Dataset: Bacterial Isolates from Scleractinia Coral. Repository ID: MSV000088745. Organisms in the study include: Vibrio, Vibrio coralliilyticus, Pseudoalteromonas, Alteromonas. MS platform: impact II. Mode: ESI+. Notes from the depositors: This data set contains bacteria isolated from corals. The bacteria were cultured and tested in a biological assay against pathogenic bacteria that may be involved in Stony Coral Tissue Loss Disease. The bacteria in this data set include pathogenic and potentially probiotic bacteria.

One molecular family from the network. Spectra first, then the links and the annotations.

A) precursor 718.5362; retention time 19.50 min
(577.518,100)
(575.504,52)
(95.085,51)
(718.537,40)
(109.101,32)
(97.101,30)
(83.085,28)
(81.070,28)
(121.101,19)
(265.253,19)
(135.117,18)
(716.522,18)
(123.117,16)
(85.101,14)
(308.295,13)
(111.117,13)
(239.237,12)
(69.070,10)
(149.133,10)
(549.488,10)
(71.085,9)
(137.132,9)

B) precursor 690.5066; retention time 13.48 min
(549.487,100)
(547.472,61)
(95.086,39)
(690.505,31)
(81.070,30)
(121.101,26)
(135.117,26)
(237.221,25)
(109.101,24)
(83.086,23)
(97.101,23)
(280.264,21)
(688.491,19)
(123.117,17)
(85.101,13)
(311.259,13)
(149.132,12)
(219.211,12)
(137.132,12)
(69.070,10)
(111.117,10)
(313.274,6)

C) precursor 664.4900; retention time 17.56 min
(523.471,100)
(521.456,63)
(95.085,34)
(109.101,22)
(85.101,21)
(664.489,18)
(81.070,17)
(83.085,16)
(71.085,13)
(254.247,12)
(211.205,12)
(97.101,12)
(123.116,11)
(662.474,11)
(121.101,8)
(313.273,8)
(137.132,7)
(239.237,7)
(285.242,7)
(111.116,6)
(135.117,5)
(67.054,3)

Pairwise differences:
A - C: 54.046 (+C4H6)
B - C: 26.017 (+C2H2)

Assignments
C: [M+H]+ of PE 30:0, C35H70NO8P (rule-based lipid annotation).
A: PE 34:1, C39H76NO8P, [M+H]+; phosphatidylethanolamine by its class-specific fragments.
B: Level 3: PE 32:1 | C37H72NO8P | [M+H]+.
